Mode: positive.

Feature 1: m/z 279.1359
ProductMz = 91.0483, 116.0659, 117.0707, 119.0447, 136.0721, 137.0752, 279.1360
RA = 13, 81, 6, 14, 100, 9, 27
ion = -, -, -, C3H7N2O3+, -, -, C14H19N2O4+ (precursor)
Assignment: Neutral formula C14H18N2O4 ([M+H]+); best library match tyrosyl-proline, SMILES C1CC(C(=O)O)N(C(=O)C(N)Cc2ccc(O)cc2)C1. Class: Organic acids and derivatives > Carboxylic acids and derivatives. RT 0.6 min.

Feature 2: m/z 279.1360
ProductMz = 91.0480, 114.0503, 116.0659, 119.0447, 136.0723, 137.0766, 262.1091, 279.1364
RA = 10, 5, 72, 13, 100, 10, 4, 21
ion = -, -, -, C3H7N2O3+, -, -, -, C14H19N2O4+ (precursor)
Assignment: Putatively tyrosyl-proline (C14H18N2O4, [M+H]+): C(c1ccc(O)cc1)C(N)C(=O)N1CCCC1C(=O)O Isomers are not excluded. RT 0.6 min.

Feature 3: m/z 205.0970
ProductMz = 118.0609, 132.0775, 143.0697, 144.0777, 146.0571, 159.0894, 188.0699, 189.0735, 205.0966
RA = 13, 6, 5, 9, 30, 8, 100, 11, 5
ion = -, -, -, -, -, -, C11H10NO2+, -, C11H13N2O2+ (precursor)
Assignment: [M+H]+, C11H12N2O2, NC(Cc1c[nH]c2ccccc12)C(=O)O, Tryptophan [level 2] The isomer O=C(O)CNCc1c[nH]c2ccccc12 fits about as well. (Indoles and derivatives). RT 0.8 min.

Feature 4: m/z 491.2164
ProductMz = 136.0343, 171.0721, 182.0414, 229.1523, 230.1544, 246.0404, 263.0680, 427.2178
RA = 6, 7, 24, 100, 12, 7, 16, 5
ion = -, -, -, C11H21N2O3+, -, C12H8NO5+, -, -
Assignment: Likely formula C20H34N4O8S ([M+H]+, ion C20H35N4O8S+). RT 1.4 min.

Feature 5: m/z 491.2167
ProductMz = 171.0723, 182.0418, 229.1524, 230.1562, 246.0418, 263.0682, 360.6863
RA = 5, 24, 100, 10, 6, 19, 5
ion = -, -, C11H21N2O3+, -, C9H12NO5S+, -, -
Assignment: Likely formula C20H34N4O8S ([M+H]+, ion C20H35N4O8S+). Class: Polypeptides. RT 1.4 min.

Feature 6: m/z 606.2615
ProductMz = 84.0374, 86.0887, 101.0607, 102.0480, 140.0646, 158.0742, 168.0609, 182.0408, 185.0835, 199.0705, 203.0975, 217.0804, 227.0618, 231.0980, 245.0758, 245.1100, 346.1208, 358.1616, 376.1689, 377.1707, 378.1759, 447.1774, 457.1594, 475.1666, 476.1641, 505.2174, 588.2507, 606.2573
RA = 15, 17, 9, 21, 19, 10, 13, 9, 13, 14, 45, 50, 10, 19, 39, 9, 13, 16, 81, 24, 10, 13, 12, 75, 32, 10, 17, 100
ion = -, -, C5H9O2+, -, -, -, C3H10N3O5+, C3H8N3O6+, C12H11NO+•, C8H11N2O4+, -, C8H13N2O5+, C4H11N4O7+, C9H15N2O5+, C9H13N2O6+, C5H17N4O7+, -, C15H24N3O7+, -, -, -, -, C23H25N2O8+, -, -, -, C24H38N5O12+, C24H40N5O13+ (precursor)
Assignment: Likely formula C24H39N5O13 ([M+H]+, ion C24H40N5O13+). RT 1.4 min.

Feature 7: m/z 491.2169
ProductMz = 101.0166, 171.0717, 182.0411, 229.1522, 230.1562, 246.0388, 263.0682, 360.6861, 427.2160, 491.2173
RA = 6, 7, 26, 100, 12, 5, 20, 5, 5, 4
ion = C3H5N2S+, -, C3H8N3O6+, C11H21N2O3+, -, -, -, -, C19H31N4O7+, C20H35N4O8S+ (precursor)
Assignment: Likely formula C20H34N4O8S ([M+H]+, ion C20H35N4O8S+). Class: Polypeptides. RT 1.4 min.

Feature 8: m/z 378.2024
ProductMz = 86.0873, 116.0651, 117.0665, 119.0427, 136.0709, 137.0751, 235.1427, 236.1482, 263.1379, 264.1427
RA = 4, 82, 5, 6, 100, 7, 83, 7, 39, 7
ion = -, -, -, -, C3H10N3O3+, -, C13H19N2O2+, -, C14H19N2O3+, -
Assignment: Likely formula C19H27N3O5 ([M+H]+, ion C19H28N3O5+). Class: Carboxylic acids and derivatives. RT 1.5 min.
Structure candidates for C19H27N3O5 [M+H]+, most likely first: Tyr-Val-Pro, CC(C)C(NC(=O)C(N)Cc1ccc(O)cc1)C(=O)N1CCCC1C(=O)O 15%; Val-Tyr-Pro, CC(C)C(N)C(=O)NC(Cc1ccc(O)cc1)C(=O)N1CCCC1C(=O)O 7%; none of these 78%

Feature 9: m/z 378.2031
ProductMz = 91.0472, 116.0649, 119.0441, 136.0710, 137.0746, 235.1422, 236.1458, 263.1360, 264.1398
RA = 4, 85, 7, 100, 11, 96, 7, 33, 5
ion = -, -, C3H7N2O3+, C3H10N3O3+, -, C13H19N2O2+, -, -, -
Assignment: Likely formula C19H27N3O5 ([M+H]+, ion C19H28N3O5+). RT 1.5 min.
Structure candidates for C19H27N3O5 [M+H]+, most likely first: Tyr-Val-Pro, CC(C)C(NC(=O)C(N)Cc1ccc(O)cc1)C(=O)N1CCCC1C(=O)O 15%; Val-Tyr-Pro, CC(C)C(N)C(=O)NC(Cc1ccc(O)cc1)C(=O)N1CCCC1C(=O)O 7%; none of these 78%

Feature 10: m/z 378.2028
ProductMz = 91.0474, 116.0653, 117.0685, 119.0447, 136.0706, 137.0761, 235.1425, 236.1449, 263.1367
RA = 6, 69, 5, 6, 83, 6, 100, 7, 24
ion = -, -, -, C3H7N2O3+, C3H10N3O3+, -, C13H19N2O2+, -, C14H19N2O3+
Assignment: Likely formula C19H27N3O5 ([M+H]+, ion C19H28N3O5+). Class: Carboxylic acids and derivatives. RT 1.5 min.
Structure candidates for C19H27N3O5 [M+H]+, most likely first: Tyr-Val-Pro, CC(C)C(NC(=O)C(N)Cc1ccc(O)cc1)C(=O)N1CCCC1C(=O)O 15%; Val-Tyr-Pro, CC(C)C(N)C(=O)NC(Cc1ccc(O)cc1)C(=O)N1CCCC1C(=O)O 7%; none of these 78%

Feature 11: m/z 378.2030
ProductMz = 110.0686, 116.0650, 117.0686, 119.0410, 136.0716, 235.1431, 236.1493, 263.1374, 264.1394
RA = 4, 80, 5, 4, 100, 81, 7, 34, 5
ion = -, -, -, -, C3H10N3O3+, C13H19N2O2+, -, C14H19N2O3+, -
Assignment: Likely formula C19H27N3O5 ([M+H]+, ion C19H28N3O5+). Class: Carboxylic acids and derivatives. RT 1.5 min.
Structure candidates for C19H27N3O5 [M+H]+, most likely first: Tyr-Val-Pro, CC(C)C(NC(=O)C(N)Cc1ccc(O)cc1)C(=O)N1CCCC1C(=O)O 15%; Val-Tyr-Pro, CC(C)C(N)C(=O)NC(Cc1ccc(O)cc1)C(=O)N1CCCC1C(=O)O 7%; none of these 78%

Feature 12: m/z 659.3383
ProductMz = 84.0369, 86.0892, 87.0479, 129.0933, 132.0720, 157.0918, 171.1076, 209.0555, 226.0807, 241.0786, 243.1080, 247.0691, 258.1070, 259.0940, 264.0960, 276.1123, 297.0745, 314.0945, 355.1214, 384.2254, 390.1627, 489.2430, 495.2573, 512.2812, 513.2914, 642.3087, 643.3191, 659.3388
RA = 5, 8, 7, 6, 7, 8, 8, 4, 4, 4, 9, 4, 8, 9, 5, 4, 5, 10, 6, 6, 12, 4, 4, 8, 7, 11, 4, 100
ion = -, -, -, -, -, -, -, -, C9H12N3O4+, -, -, -, C10H16N3O5+, -, C12H14N3O4+, -, -, -, -, -, -, -, -, -, -, C27H44N7O11+, C27H45N7O11+•, C27H47N8O11+ (precursor)
Assignment: Likely formula C27H46N8O11 ([M+H]+, ion C27H47N8O11+). Class: Polypeptides. RT 1.6 min.

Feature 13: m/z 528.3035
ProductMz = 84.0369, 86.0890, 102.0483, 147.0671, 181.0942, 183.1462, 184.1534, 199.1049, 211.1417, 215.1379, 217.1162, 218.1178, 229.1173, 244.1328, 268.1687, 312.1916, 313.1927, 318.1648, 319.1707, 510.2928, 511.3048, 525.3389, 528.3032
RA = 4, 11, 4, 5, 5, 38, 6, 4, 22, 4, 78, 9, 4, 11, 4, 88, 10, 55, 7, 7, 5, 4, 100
ion = -, -, -, -, -, -, -, -, C9H17N5O+•, C10H19N2O3+, -, -, C10H17N2O4+, C15H18NO2+, C18H22NO+, C15H26N3O4+, -, C13H24N3O6+, -, C24H40N5O7+, -, -, C24H42N5O8+ (precursor)
Assignment: Likely formula C24H41N5O8 ([M+H]+, ion C24H42N5O8+). Class: Polypeptides. RT 1.7 min.
Structure candidates for C24H41N5O8 [M+H]+, most likely first: CC(C)CC(NC(=O)C1CCCN1)C(=O)NC(C(=O)N1CCCC1C(=O)NC(C(=O)O)C(C)O)C(C)O (in silico) 13%; CCC(C)C(NC(=O)C1CCCN1)C(=O)NC(C(=O)N1CCCC1C(=O)NC(C(=O)O)C(C)O)C(C)O (in silico) 5%; none of these 82%

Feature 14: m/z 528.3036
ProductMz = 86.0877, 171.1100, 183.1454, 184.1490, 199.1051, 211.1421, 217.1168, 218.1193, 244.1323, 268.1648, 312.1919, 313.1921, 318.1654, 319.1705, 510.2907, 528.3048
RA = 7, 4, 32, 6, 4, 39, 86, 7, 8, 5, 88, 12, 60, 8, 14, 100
ion = -, -, -, -, -, -, C9H17N2O4+, -, C15H18NO2+, C13H22N3O3+, C15H26N3O4+, -, C13H24N3O6+, -, C24H40N5O7+, C24H42N5O8+ (precursor)
Assignment: Likely formula C24H41N5O8 ([M+H]+, ion C24H42N5O8+). Class: Polypeptides. RT 1.7 min.
Structure candidates for C24H41N5O8 [M+H]+, most likely first: CCC(C)C(NC(=O)C1CCCN1)C(=O)NC(C(=O)N1CCCC1C(=O)NC(C(=O)O)C(C)O)C(C)O (in silico) 8%; CC(C)CC(NC(=O)C1CCCN1)C(=O)NC(C(=O)N1CCCC1C(=O)NC(C(=O)O)C(C)O)C(C)O (in silico) 5%; none of these 87%

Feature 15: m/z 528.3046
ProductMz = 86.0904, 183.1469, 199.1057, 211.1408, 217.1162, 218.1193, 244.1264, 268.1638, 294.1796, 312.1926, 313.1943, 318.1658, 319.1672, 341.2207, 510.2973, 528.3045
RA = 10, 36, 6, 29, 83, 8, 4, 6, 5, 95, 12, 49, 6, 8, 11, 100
ion = -, -, -, C6H19N4O4+, -, -, -, C13H22N3O3+, C15H24N3O3+, -, -, C13H24N3O6+, -, C21H29N2O2+, -, C24H42N5O8+ (precursor)
Assignment: Likely formula C24H41N5O8 ([M+H]+, ion C24H42N5O8+). Class: Polypeptides. RT 1.7 min.
Structure candidates for C24H41N5O8 [M+H]+, most likely first: CC(C)CC(NC(=O)C1CCCN1)C(=O)NC(C(=O)N1CCCC1C(=O)NC(C(=O)O)C(C)O)C(C)O (in silico) 13%; CCC(C)C(NC(=O)C1CCCN1)C(=O)NC(C(=O)N1CCCC1C(=O)NC(C(=O)O)C(C)O)C(C)O (in silico) 5%; none of these 82%

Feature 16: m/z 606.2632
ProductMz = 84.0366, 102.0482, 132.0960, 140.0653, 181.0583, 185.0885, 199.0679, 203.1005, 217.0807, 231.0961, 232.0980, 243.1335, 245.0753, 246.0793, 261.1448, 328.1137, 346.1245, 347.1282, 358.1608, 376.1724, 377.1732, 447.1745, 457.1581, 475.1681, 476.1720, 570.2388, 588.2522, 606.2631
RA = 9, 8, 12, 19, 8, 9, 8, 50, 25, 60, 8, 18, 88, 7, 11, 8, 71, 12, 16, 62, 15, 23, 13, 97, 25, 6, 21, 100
ion = -, -, -, -, -, -, -, -, C8H13N2O5+, C9H15N2O5+, -, C11H19N2O4+, C9H13N2O6+, -, C11H21N2O5+, C13H18N3O7+, C13H20N3O8+, -, C15H24N3O7+, -, -, C22H27N2O8+, -, -, -, C24H36N5O11+, C24H38N5O12+, C24H40N5O13+ (precursor)
Assignment: Likely formula C24H39N5O13 ([M+H]+, ion C24H40N5O13+). RT 1.8 min.
Structure candidates for C24H39N5O13 [M+H]+, most likely first: CCC(C)C(NC(=O)C(CCC(=O)O)NC(=O)C(CC(=O)O)NC(=O)C(CCC(=O)O)NC(=O)C(N)C(C)O)C(=O)O (in silico) 6%; CC(C)CC(NC(=O)C(CCC(=O)O)NC(=O)C(CC(=O)O)NC(=O)C(CCC(=O)O)NC(=O)C(N)C(C)O)C(=O)O (in silico) 4%; none of these 90%

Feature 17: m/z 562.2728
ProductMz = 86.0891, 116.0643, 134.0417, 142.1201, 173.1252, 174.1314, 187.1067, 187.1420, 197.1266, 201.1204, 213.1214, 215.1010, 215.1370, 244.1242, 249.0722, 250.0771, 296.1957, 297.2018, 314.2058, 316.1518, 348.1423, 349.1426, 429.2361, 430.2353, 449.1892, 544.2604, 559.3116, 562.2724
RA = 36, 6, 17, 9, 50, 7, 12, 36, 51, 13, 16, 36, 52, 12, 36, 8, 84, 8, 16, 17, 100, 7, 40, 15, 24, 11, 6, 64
ion = -, -, -, -, -, -, C8H15N2O3+, -, -, -, -, C9H15N2O4+, -, C5H18N5O6+, C8H13N2O7+, -, C15H26N3O3+, -, C15H28N3O4+, -, C15H24O9+•, C10H25N2O11+, -, C16H36N3O10+, -, C23H38N5O10+, -, C23H40N5O11+ (precursor)
Assignment: Likely formula C23H39N5O11 ([M+H]+, ion C23H40N5O11+). Class: Carboxylic acids and derivatives. RT 1.8 min.

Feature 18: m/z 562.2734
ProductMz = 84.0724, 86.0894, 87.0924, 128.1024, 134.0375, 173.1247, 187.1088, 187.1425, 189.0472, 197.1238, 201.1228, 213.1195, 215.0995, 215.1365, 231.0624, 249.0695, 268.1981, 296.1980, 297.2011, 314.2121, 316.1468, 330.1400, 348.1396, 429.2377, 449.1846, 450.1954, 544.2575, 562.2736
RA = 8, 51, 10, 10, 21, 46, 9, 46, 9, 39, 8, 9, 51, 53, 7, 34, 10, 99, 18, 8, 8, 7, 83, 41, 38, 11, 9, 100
ion = -, -, -, -, -, -, -, -, -, C5H17N4O4+, C9H17N2O3+, C5H17N4O5+, C4H15N4O6+, -, -, -, C9H26N5O4+, -, -, C20H28NO2+, -, -, C13H22N3O8+, -, C17H29N4O10+, -, C23H38N5O10+, C23H40N5O11+ (precursor)
Assignment: Likely formula C23H39N5O11 ([M+H]+, ion C23H40N5O11+). Class: Carboxylic acids and derivatives. RT 1.8 min.

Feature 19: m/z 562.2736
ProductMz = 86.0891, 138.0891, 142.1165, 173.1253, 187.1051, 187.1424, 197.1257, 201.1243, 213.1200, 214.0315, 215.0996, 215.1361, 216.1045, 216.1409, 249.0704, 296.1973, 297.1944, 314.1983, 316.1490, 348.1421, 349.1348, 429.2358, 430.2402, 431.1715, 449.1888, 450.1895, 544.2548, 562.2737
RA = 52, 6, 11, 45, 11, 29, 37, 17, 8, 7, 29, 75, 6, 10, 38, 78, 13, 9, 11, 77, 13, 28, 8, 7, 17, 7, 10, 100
ion = -, -, -, -, -, -, C8H15N5O+•, C9H17N2O3+, C5H17N4O5+, -, C4H15N4O6+, -, -, -, -, -, C19H25N2O+, C19H26N2O2+•, C13H22N3O6+, C15H24O9+•, C12H21N4O8+, -, -, -, -, -, -, -
Assignment: Likely formula C23H39N5O11 ([M+H]+, ion C23H40N5O11+). Class: Carboxylic acids and derivatives. RT 1.8 min.

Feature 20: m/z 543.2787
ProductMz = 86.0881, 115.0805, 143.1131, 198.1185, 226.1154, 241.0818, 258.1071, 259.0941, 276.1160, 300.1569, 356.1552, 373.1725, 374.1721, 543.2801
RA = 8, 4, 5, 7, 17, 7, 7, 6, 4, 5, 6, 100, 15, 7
ion = -, -, -, -, -, -, C10H16N3O5+, -, -, -, C14H22N5O6+, -, -, C23H39N6O9+ (precursor)
Assignment: Likely formula C23H38N6O9 ([M+H]+, ion C23H39N6O9+). RT 1.9 min.
Structure candidates for C23H38N6O9 [M+H]+, most likely first: CCC(C)C(NC(=O)CN)C(=O)N1CCCC1C(=O)NC(CCC(N)=O)C(=O)NC(CCC(=O)O)C(=O)O (in silico) 12%; CC(C)CC(NC(=O)CN)C(=O)N1CCCC1C(=O)NC(CCC(N)=O)C(=O)NC(CCC(=O)O)C(=O)O (in silico) 9%; none of these 79%

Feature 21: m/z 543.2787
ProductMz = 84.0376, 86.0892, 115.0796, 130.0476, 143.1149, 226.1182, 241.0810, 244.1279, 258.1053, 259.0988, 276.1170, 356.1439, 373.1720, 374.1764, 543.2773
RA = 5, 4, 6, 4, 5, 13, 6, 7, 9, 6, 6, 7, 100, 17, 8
ion = -, -, -, -, -, C10H16N3O3+, -, C10H18N3O4+, -, -, C10H18N3O6+, C15H22N3O7+, -, -, C23H39N6O9+ (precursor)
Assignment: Likely formula C23H38N6O9 ([M+H]+, ion C23H39N6O9+). RT 2.0 min.
Structure candidates for C23H38N6O9 [M+H]+, most likely first: CCC(C)C(NC(=O)CN)C(=O)N1CCCC1C(=O)NC(CCC(N)=O)C(=O)NC(CCC(=O)O)C(=O)O (in silico) 12%; CC(C)CC(NC(=O)CN)C(=O)N1CCCC1C(=O)NC(CCC(N)=O)C(=O)NC(CCC(=O)O)C(=O)O (in silico) 9%; none of these 79%

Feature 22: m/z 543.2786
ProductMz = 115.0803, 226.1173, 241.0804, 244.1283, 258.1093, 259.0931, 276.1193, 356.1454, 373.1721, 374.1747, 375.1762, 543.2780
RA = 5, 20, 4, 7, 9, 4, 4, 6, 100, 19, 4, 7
ion = -, C10H16N3O3+, C10H13N2O5+, C10H18N3O4+, -, -, C10H18N3O6+, C15H22N3O7+, -, -, -, C23H39N6O9+ (precursor)
Assignment: Likely formula C23H38N6O9 ([M+H]+, ion C23H39N6O9+). RT 2.0 min.
Structure candidates for C23H38N6O9 [M+H]+, most likely first: CCC(C)C(NC(=O)CN)C(=O)N1CCCC1C(=O)NC(CCC(N)=O)C(=O)NC(CCC(=O)O)C(=O)O (in silico) 12%; CC(C)CC(NC(=O)CN)C(=O)N1CCCC1C(=O)NC(CCC(N)=O)C(=O)NC(CCC(=O)O)C(=O)O (in silico) 9%; none of these 79%

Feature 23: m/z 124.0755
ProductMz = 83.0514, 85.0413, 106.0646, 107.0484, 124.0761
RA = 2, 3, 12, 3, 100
ion = -, -, C7H8N+, C7H7O+, C7H10NO+ (precursor)
Assignment: Likely formula C7H9NO ([M+H]+, ion C7H10NO+). RT 9.2 min.
Structure candidates for C7H9NO [M+H]+, most likely first: 2-(Pyridin-2-yl)ethanol, OCCc1ccccn1 36%; none of these 64%

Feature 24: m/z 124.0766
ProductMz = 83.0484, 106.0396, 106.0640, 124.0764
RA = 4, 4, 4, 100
ion = C5H7O+, -, C7H8N+, C7H10NO+ (precursor)
Assignment: Composition C7H10NO+; not identified further. RT 9.4 min.

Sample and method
Organism listed for the study: Homo sapiens
MS platform: maXis
Preparation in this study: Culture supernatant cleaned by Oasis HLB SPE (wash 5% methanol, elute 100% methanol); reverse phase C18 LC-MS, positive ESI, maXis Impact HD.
Medium: tryptic soy broth
Setting: aerobic
Method: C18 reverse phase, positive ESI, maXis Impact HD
Strain: Staphylococcus epidermidis NIHLM023
Material: culture supernatant
Extract: SPE, 100% methanol elution
Data set: HMP cultures full set
